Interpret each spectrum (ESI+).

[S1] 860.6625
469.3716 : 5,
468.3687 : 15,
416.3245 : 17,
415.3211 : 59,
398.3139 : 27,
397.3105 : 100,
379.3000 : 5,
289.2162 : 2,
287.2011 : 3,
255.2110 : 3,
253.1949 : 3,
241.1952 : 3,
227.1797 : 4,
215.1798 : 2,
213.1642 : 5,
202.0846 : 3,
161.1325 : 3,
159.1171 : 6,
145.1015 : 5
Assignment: Not annotated. RT 5.0 min.

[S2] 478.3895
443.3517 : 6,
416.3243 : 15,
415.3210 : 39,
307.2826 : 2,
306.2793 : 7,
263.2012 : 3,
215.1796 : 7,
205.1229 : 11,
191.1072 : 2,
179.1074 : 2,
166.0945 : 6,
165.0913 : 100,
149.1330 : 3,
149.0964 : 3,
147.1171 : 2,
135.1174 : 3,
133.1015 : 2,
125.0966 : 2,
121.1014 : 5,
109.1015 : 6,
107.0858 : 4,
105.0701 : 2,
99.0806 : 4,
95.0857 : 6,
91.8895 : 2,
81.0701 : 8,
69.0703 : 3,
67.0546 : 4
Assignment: Ion C29H52NO4+, likely [M+NH4]+ of C29H48O4; structure open. Likely class: Prenol lipids. RT 5.0 min.
Possible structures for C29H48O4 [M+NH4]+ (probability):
- 13'-carboxy-alpha-tocopherol, Cc1c(C)c2c(c(C)c1O)CCC(C)(CCCC(C)CCCC(C)CCCC(C)C(=O)O)O2: 48%
- none of these: 52%
Fragment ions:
- 81.0701 = C6H9+
- 95.0857 = C7H11+
- 109.1015 = C8H13+
- 121.1014 = C9H13+
- 165.0913 = C10H13O2+
- 205.1229 = C13H17O2+
- 215.1796 = C16H23+
- 306.2793 = C20H36NO+
- 415.3210 = C27H43O3+ (C2H9NO lost)
- 443.3517 = C29H47O3+ (H2O + NH3 lost)

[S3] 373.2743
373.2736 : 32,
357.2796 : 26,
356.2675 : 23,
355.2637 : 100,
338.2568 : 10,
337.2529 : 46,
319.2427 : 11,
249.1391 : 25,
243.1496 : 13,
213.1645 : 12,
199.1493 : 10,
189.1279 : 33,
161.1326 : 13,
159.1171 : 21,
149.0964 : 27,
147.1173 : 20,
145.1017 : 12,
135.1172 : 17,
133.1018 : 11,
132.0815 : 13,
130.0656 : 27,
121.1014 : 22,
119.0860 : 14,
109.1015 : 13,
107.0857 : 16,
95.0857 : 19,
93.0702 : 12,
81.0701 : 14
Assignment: Composition C24H37O3+; not identified further. Likely class: Steroids and steroid derivatives. RT 5.0 min.
Fragment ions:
- 81.0701 = C6H9+
- 93.0702 = C7H9+
- 95.0857 = C7H11+
- 107.0857 = C8H11+
- 109.1015 = C8H13+
- 119.0860 = C9H11+
- 121.1014 = C9H13+
- 133.1018 = C10H13+
- 135.1172 = C10H15+
- 145.1017 = C11H13+
- 147.1173 = C11H15+
- 149.0964 = C10H13O+
- 159.1171 = C12H15+
- 161.1326 = C12H17+
- 189.1279 = C13H17O+
- 199.1493 = C15H19+
- 213.1645 = C16H21+
- 319.2427 = C24H31+ (3 H2O lost)
- 337.2529 = C24H33O+ (2 H2O lost)
- 355.2637 = C24H35O2+ (H2O lost)
- 373.2736 = C24H37O3+ precursor

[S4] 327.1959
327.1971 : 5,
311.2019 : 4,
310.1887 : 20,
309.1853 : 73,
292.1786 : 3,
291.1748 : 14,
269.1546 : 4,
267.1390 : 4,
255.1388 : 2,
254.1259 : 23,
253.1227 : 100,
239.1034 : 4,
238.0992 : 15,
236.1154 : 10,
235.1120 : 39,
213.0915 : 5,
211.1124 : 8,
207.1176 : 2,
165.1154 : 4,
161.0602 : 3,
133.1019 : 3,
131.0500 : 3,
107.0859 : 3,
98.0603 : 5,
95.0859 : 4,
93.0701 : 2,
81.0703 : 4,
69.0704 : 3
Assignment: Composition C21H27O3+; not identified further. RT 5.0 min.
Fragment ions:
- 81.0703 = C6H9+
- 211.1124 = C15H15O+
- 213.0915 = C14H13O2+
- 238.0992 = C16H14O2+•
- 253.1227 = C17H17O2+ (C4H10O lost)
- 291.1748 = C21H23O+ (2 H2O lost)
- 309.1853 = C21H25O2+ (H2O lost)
- 327.1971 = C21H27O3+ precursor

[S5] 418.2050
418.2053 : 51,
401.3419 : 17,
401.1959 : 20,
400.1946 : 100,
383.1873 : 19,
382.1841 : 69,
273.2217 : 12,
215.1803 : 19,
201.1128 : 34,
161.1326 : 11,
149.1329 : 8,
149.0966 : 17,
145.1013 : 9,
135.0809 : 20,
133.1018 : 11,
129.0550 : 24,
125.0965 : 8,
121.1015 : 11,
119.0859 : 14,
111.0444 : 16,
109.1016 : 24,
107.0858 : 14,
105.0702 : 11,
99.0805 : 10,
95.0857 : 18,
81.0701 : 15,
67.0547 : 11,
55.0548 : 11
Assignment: Ion formula probably C23H32NO4S+. RT 5.0 min.
Possible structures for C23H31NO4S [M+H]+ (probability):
- CC1=CCC2C(C1)c1c(O)cc(CC#CCCCNS(C)(=O)=O)cc1OC2(C)C: 21%
- none of these: 79%
Fragment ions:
- 55.0548 = C4H7+
- 67.0547 = C5H7+
- 81.0701 = C6H9+
- 95.0857 = C7H11+
- 99.0805 = C6H11O+
- 105.0702 = C8H9+
- 107.0858 = C8H11+
- 109.1016 = C8H13+
- 111.0444 = C6H7O2+
- 119.0859 = C9H11+
- 121.1015 = C9H13+
- 125.0965 = C8H13O+
- 129.0550 = C6H9O3+
- 133.1018 = C10H13+
- 135.0809 = C9H11O+
- 145.1013 = C11H13+
- 149.0966 = C10H13O+
- 149.1329 = C11H17+
- 161.1326 = C12H17+
- 201.1128 = C10H17O4+
- 215.1803 = C16H23+
- 273.2217 = C19H29O+
- 382.1841 = C23H28NO2S+ (2 H2O lost)
- 400.1946 = C23H30NO3S+ (H2O lost)
- 418.2053 = C23H32NO4S+ precursor

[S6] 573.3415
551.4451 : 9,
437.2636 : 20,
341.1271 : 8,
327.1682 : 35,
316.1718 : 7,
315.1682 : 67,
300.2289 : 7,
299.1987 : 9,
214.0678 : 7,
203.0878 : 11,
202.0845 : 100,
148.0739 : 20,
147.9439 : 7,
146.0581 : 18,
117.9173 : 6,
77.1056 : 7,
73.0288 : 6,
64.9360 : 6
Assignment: Unknown. RT 5.0 min.

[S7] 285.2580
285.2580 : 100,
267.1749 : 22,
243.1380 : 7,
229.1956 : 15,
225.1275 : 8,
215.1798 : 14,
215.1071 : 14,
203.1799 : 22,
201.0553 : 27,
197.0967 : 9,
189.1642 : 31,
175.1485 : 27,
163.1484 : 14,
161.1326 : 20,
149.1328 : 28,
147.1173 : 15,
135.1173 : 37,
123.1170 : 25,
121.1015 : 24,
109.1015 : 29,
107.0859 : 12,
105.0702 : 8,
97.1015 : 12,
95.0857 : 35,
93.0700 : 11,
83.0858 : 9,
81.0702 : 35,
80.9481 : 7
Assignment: Composition C21H33+; not identified further. Likely class: Steroids and steroid derivatives. RT 5.1 min.
Possible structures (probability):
- pregnanediol, CC(O)C1CCC2C3CCC4CC(O)CCC4(C)C3CCC12C as [M+H-2H2O]+: 45%
- 5alpha-pregnene-3beta-ol, C=CC1CCC2C3CCC4CC(O)CCC4(C)C3CCC12C as [M+H-H2O]+: 4%
- none of these: 51%
Fragment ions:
- 81.0702 = C6H9+
- 83.0858 = C6H11+
- 93.0700 = C7H9+
- 95.0857 = C7H11+
- 97.1015 = C7H13+
- 105.0702 = C8H9+
- 107.0859 = C8H11+
- 109.1015 = C8H13+
- 121.1015 = C9H13+
- 123.1170 = C9H15+
- 135.1173 = C10H15+
- 147.1173 = C11H15+
- 149.1328 = C11H17+
- 161.1326 = C12H17+
- 163.1484 = C12H19+
- 175.1485 = C13H19+
- 189.1642 = C14H21+ (C7H12 lost)
- 203.1799 = C15H23+ (C6H10 lost)
- 215.1798 = C16H23+ (C5H10 lost)
- 229.1956 = C17H25+ (C4H8 lost)
- 285.2580 = C21H33+ precursor

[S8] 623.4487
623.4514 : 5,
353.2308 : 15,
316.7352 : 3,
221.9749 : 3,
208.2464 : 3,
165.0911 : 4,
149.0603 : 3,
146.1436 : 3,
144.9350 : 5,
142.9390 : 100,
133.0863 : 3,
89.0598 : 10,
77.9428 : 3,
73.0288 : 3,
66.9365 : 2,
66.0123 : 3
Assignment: Unknown. RT 5.2 min.

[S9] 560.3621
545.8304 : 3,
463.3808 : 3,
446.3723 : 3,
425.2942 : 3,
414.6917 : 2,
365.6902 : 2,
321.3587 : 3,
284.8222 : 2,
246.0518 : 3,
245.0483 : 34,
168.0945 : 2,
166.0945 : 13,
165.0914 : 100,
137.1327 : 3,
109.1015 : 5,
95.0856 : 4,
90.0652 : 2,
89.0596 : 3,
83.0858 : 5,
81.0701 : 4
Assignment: Ion C29H54NO7S+, likely [M+NH4]+ of C29H50O7S; structure open. Likely class: Prenol lipids. RT 5.3 min.
Fragment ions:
- 83.0858 = C6H11+
- 95.0856 = C7H11+
- 109.1015 = C8H13+
- 165.0914 = C10H13O2+
- 245.0483 = C10H13O5S+

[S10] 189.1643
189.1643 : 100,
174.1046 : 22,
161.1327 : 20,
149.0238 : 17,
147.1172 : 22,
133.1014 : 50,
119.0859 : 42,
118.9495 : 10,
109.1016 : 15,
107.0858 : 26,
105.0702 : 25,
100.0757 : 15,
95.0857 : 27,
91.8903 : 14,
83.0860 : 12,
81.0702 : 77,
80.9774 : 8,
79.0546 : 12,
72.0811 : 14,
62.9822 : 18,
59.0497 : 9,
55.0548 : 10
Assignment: Composition C14H21+; not identified further. RT 5.3 min.
Fragment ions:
- 55.0548 = C4H7+
- 79.0546 = C6H7+
- 81.0702 = C6H9+
- 83.0860 = C6H11+
- 95.0857 = C7H11+ (C7H10 lost)
- 105.0702 = C8H9+ (C6H12 lost)
- 107.0858 = C8H11+ (C6H10 lost)
- 109.1016 = C8H13+ (C6H8 lost)
- 119.0859 = C9H11+ (C5H10 lost)
- 133.1014 = C10H13+ (C4H8 lost)
- 147.1172 = C11H15+ (C3H6 lost)
- 161.1327 = C12H17+ (C2H4 lost)
- 189.1643 = C14H21+ precursor

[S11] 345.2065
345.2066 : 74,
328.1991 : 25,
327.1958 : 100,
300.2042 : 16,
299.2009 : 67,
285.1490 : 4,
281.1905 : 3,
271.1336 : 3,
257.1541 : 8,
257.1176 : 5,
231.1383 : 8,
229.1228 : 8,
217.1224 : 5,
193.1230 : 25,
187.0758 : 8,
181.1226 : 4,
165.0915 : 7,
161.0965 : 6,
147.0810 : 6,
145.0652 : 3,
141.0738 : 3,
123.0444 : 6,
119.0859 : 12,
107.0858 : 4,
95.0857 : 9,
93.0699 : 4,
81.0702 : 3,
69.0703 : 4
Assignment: [M+H]+ of C21H28O4. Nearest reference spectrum 11-Nor-9-carboxy-.DELTA.9-THC, C12C=C(C(=O)O)CCC1C(C)(C)Oc1cc(CCCCC)cc(O)c12; the fit is partial, so an isomer is as likely. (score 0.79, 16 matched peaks). RT 5.5 min.
Fragment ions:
- 69.0703 = C5H9+
- 95.0857 = C7H11+
- 119.0859 = C9H11+
- 123.0444 = C7H7O2+
- 147.0810 = C10H11O+
- 161.0965 = C11H13O+
- 165.0915 = C10H13O2+
- 187.0758 = C12H11O2+
- 193.1230 = C12H17O2+
- 217.1224 = C14H17O2+
- 229.1228 = C15H17O2+
- 231.1383 = C15H19O2+
- 257.1176 = C16H17O3+ (C5H12O lost)
- 257.1541 = C17H21O2+ (C4H8O2 lost)
- 299.2009 = C20H27O2+ (CH2O2 lost)
- 327.1958 = C21H27O3+ (H2O lost)
- 345.2066 = C21H29O4+ precursor

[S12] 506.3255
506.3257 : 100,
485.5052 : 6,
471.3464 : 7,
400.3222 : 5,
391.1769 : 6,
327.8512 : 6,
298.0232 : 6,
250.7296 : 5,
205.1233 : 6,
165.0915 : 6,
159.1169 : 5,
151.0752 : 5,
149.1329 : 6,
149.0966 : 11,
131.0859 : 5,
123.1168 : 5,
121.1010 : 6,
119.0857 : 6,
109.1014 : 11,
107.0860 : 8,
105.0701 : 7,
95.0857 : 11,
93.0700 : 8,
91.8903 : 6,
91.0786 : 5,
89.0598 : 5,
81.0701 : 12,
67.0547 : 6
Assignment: Ion C30H45NNaO4+, likely [M+Na]+ of C30H45NO4; structure open. Another ion of the same compound would help confirm this. RT 5.5 min.
Fragment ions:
- 67.0547 = C5H7+
- 81.0701 = C6H9+
- 93.0700 = C7H9+
- 95.0857 = C7H11+
- 105.0701 = C8H9+
- 107.0860 = C8H11+
- 109.1014 = C8H13+
- 119.0857 = C9H11+
- 121.1010 = C9H13+
- 123.1168 = C9H15+
- 131.0859 = C10H11+
- 149.0966 = C10H13O+
- 149.1329 = C11H17+
- 151.0752 = C9H11O2+
- 159.1169 = C12H15+
- 165.0915 = C10H13O2+
- 205.1233 = C13H17O2+
- 400.3222 = C26H42NO2+
- 506.3257 = C30H45NNaO4+ precursor

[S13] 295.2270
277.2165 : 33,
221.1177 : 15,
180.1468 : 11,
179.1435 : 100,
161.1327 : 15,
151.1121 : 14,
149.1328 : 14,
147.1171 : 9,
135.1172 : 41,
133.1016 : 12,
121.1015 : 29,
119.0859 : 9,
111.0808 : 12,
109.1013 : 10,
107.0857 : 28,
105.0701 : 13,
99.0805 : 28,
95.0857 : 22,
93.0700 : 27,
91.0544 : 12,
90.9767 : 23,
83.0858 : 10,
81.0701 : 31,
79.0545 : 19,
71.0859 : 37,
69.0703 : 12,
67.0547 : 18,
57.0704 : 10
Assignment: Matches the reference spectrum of FA 18:3;O: C18H30O3, ion [M+H]+. Belongs to fatty acid. RT 5.5 min.
Fragment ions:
- 67.0547 = C5H7+
- 69.0703 = C5H9+
- 71.0859 = C5H11+
- 79.0545 = C6H7+
- 81.0701 = C6H9+
- 83.0858 = C6H11+
- 91.0544 = C7H7+
- 93.0700 = C7H9+
- 95.0857 = C7H11+
- 99.0805 = C6H11O+
- 105.0701 = C8H9+
- 107.0857 = C8H11+
- 109.1013 = C8H13+
- 119.0859 = C9H11+
- 121.1015 = C9H13+
- 133.1016 = C10H13+
- 135.1172 = C10H15+
- 147.1171 = C11H15+
- 149.1328 = C11H17+
- 151.1121 = C10H15O+
- 161.1327 = C12H17+
- 179.1435 = C12H19O+
- 277.2165 = C18H29O2+ (H2O lost)

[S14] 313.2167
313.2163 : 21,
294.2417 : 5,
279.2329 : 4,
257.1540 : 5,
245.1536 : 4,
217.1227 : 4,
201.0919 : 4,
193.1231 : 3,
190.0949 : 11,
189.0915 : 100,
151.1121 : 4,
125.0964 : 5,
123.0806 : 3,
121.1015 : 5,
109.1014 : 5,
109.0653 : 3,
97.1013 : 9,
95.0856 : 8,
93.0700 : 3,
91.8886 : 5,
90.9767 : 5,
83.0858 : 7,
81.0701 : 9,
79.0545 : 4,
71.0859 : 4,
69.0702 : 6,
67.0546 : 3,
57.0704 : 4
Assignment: Composition C21H29O2+; not identified further. RT 5.6 min.
Fragment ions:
- 69.0702 = C5H9+
- 81.0701 = C6H9+
- 83.0858 = C6H11+
- 95.0856 = C7H11+
- 97.1013 = C7H13+
- 109.1014 = C8H13+
- 121.1015 = C9H13+
- 125.0964 = C8H13O+
- 151.1121 = C10H15O+
- 189.0915 = C12H13O2+
- 257.1540 = C17H21O2+ (C4H8 lost)
- 313.2163 = C21H29O2+ precursor

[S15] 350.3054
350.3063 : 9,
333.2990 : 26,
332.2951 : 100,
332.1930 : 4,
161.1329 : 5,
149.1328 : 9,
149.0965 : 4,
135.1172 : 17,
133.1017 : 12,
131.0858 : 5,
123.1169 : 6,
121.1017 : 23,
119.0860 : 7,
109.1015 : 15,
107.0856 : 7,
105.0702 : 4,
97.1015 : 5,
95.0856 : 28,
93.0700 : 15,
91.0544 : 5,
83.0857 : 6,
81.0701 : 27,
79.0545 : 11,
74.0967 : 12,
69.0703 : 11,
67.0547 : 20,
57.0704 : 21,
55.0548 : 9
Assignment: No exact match. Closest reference: FA 16:1 ([M+H-H2O]+ 237.2213), shifted by +113.0841 (+C6H11NO). Ion formula C22H40NO2+. Treat the relationship as a lead only. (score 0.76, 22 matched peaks). RT 5.6 min.
Fragment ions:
- 55.0548 = C4H7+
- 57.0704 = C4H9+
- 67.0547 = C5H7+
- 69.0703 = C5H9+
- 79.0545 = C6H7+
- 81.0701 = C6H9+
- 83.0857 = C6H11+
- 93.0700 = C7H9+
- 95.0856 = C7H11+
- 97.1015 = C7H13+
- 105.0702 = C8H9+
- 107.0856 = C8H11+
- 109.1015 = C8H13+
- 119.0860 = C9H11+
- 121.1017 = C9H13+
- 123.1169 = C9H15+
- 133.1017 = C10H13+
- 135.1172 = C10H15+
- 149.1328 = C11H17+
- 332.2951 = C22H38NO+ (H2O lost)
- 350.3063 = C22H40NO2+ precursor

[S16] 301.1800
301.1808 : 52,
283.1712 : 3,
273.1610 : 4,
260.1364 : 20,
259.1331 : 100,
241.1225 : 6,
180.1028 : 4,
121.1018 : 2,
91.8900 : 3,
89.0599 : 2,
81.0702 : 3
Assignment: Ion C19H25O3+, likely [M+H]+ of C19H24O3; structure open. Likely class: Prenol lipids. RT 5.7 min.
Possible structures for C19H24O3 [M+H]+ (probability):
- Sageone, CC(C)c1cc2c(c(O)c1O)C1=C(CC2)C(C)(C)CCC1=O: 28%
- CC(C)C1=C(O)C(=O)C2=C(C=C3C(C)(C)CCCC32C)C1=O: 5%
- CC(C)C1=C(O)C2=C(C(=O)C1=O)C1CCCC(C)(C)C1C=C2: 4%
- none of these: 63%
Fragment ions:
- 241.1225 = C16H17O2+ (C3H8O lost)
- 259.1331 = C16H19O3+ (C3H6 lost)
- 301.1808 = C19H25O3+ precursor

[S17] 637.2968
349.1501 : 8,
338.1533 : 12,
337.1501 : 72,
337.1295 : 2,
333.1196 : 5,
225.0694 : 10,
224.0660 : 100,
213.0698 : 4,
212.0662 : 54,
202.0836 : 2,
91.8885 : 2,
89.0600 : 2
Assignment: No annotation. RT 5.7 min.

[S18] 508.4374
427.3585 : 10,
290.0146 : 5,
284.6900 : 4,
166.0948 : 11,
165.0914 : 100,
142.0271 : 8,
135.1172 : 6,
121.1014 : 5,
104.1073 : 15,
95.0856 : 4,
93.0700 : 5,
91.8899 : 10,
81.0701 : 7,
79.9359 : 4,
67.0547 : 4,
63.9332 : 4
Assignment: Composition C31H58NO4+; not identified further. RT 6.0 min.
Fragment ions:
- 67.0547 = C5H7+
- 81.0701 = C6H9+
- 93.0700 = C7H9+
- 121.1014 = C9H13+
- 135.1172 = C10H15+
- 165.0914 = C10H13O2+
- 427.3585 = C29H47O2+ (C2H11NO2 lost)

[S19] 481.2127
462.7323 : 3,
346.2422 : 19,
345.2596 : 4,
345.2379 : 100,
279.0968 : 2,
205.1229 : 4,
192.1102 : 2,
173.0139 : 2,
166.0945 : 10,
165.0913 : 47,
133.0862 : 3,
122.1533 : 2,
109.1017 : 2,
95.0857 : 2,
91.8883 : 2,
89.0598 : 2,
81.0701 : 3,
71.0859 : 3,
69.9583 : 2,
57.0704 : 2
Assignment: Unknown. RT 6.0 min.

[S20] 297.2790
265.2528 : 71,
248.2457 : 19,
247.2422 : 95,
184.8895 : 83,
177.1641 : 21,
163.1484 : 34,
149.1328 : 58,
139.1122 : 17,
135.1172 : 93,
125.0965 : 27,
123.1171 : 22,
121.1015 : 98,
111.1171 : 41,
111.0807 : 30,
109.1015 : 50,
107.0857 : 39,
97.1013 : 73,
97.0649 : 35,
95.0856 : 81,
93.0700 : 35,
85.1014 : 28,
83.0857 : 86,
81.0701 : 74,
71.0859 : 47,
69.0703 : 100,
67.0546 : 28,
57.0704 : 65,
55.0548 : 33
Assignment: Composition C19H37O2+; not identified further. Likely class: Fatty Acyls. RT 6.7 min.
Fragment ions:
- 55.0548 = C4H7+
- 57.0704 = C4H9+
- 67.0546 = C5H7+
- 69.0703 = C5H9+
- 71.0859 = C5H11+
- 81.0701 = C6H9+
- 83.0857 = C6H11+
- 85.1014 = C6H13+
- 93.0700 = C7H9+
- 95.0856 = C7H11+
- 97.0649 = C6H9O+
- 97.1013 = C7H13+
- 107.0857 = C8H11+
- 109.1015 = C8H13+
- 111.0807 = C7H11O+
- 111.1171 = C8H15+
- 121.1015 = C9H13+
- 123.1171 = C9H15+
- 125.0965 = C8H13O+
- 135.1172 = C10H15+
- 139.1122 = C9H15O+
- 149.1328 = C11H17+
- 163.1484 = C12H19+
- 247.2422 = C18H31+ (CH6O2 lost)
- 265.2528 = C18H33O+ (CH4O lost)

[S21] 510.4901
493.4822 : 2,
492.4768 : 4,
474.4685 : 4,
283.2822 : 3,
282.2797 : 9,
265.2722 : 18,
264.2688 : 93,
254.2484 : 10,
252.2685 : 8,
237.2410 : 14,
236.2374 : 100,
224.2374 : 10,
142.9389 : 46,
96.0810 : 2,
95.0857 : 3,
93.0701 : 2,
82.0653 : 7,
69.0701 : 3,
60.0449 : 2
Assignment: ceramide; Cer 32:1;O2; C32H63NO3; [M+H]+. Only the total of carbons and double bonds is known. RT 7.4 min.
Fragment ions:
- 82.0653 = C5H8N+
- 224.2374 = C15H30N+
- 236.2374 = C16H30N+
- 252.2685 = C17H34N+
- 254.2484 = C16H32NO+
- 264.2688 = C18H34N+
- 282.2797 = C18H36NO+
- 492.4768 = C32H62NO2+ (H2O lost)

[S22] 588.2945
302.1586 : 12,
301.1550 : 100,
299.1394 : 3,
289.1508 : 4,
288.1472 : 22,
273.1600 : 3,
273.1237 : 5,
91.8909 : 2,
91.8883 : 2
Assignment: No annotation. RT 7.5 min.

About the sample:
Species: Homo sapiens
Mass spectrometer: Q Exactive
Preparation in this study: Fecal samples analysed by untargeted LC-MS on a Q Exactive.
Material: feces
Clinical group: inflammatory bowel disease
Study: IBD Stool Samples Metabolomics
